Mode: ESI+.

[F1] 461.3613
#1 425.3408,1.00 [C29H45O2+]
#2 443.3506,0.40 [C29H47O3+]
#3 458.3536,0.36
#4 426.3430,0.20
#5 379.3358,0.19 [C28H43+]
#6 285.1805,0.13
#7 459.3471,0.13
#8 441.3488,0.12
#9 109.1016,0.12 [C8H13+]
#10 459.3065,0.11
#11 145.1008,0.11 [C11H13+]
#12 427.3453,0.10
#13 444.3552,0.10
#14 135.1167,0.10 [C10H15+]
#15 445.3526,0.09
#16 199.1460,0.09
#17 397.3382,0.08
#18 133.0937,0.08
Result: The ion is C29H49O4+. Confidence 0.97. Elutes at 427 s.

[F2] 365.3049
#1 305.2831,1.00 [C21H37O+]
#2 95.0854,0.95 [C7H11+]
#3 121.1011,0.70 [C9H13+]
#4 287.2744,0.68
#5 109.1012,0.64 [C8H13+]
#6 81.0697,0.64 [C6H9+]
#7 135.1166,0.53 [C10H15+]
#8 149.1321,0.39 [C11H17+]
#9 365.3041,0.32 [C23H41O3+ (precursor)]
#10 123.1169,0.31 [C9H15+]
#11 161.1325,0.30
#12 147.1169,0.27
#13 137.1316,0.24 [C10H17+]
#14 205.1948,0.23 [C15H25+]
#15 107.0852,0.23 [C8H11+]
#16 306.2857,0.22
#17 93.0695,0.22 [C7H9+]
#18 83.0859,0.21 [C6H11+]
Result: Level 3: related to the [M+H-H2O]+ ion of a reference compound, CC(=O)OCCC(C)CCC1C(C)(O)CCC2C(C)(C)CCCC21C, with +CH2O (+30.0106 Da). (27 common, 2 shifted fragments) Ion formula C23H41O3+. Treat the relationship as a lead only. Elutes at 431 s.

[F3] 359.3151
#1 95.0850,1.00 [C7H11+]
#2 81.0696,0.78 [C6H9+]
#3 109.1018,0.58 [C8H13+]
#4 97.1004,0.58 [C7H13+]
#5 123.1155,0.50
#6 83.0856,0.50 [C6H11+]
#7 281.2821,0.37 [C19H37O+]
#8 111.1175,0.32 [C8H15+]
#9 323.2942,0.30
#10 137.1323,0.28 [C10H17+]
#11 263.2737,0.24 [C19H35+]
#12 163.0763,0.23
#13 341.3075,0.23
#14 125.1331,0.16 [C9H17+]
#15 85.1044,0.12
#16 110.1022,0.12
#17 282.2869,0.11
#18 357.2754,0.08
Result: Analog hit: 2,4-dihydroxyheptadecyl acetate | CCCCCCCCCCCCCC(O)CC(O)COC(C)=O | [M+H]+ | delta +28.0313 | +C2H4. 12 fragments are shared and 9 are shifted. Formula C21H42O4, [M+H]+. The formula is firmer than the structure. Elutes at 450 s.

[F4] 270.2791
#1 270.2781,1.00 [C17H36NO+ (precursor)]
#2 84.0808,0.09 [C5H10N+]
#3 183.1171,0.07
#4 123.1173,0.05 [C9H15+]
#5 214.1698,0.05
#6 97.1005,0.04 [C7H13+]
#7 251.1655,0.03
Result: The ion is C17H36NO+. Confidence 0.97. Elutes at 490 s.

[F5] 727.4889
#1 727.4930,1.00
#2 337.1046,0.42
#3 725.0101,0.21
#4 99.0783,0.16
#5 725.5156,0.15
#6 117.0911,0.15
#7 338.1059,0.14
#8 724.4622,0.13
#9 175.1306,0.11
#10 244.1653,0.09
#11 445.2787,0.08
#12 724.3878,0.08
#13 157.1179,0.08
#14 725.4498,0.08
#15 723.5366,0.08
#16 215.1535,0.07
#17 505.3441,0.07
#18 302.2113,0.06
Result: Unassigned. Elutes at 499 s.

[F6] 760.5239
#1 184.0722,1.00 [C5H15NO4P+]
#2 757.5260,0.83
#3 87.0426,0.77
#4 117.0908,0.65 [C6H13O2+]
#5 757.0071,0.54
#6 758.0233,0.51
#7 229.1440,0.47 [C12H21O4+]
#8 758.5191,0.42
#9 115.0741,0.40
#10 417.2404,0.34
#11 99.0794,0.33 [C6H11O+]
#12 175.1345,0.30 [C12H17N+•]
#13 445.2420,0.29
#14 204.1527,0.27
#15 200.1205,0.26
#16 287.1804,0.25 [C22H23+]
#17 337.1031,0.25
#18 157.1222,0.24 [C9H17O2+]
Result: Level 3: PC O-36:8 | C44H74NO7P | [M+H]+. Elutes at 521 s.

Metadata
Source: Homo sapiens
Instrument: maXis
Material: feces
Project: Danone fermentation study
MassIVE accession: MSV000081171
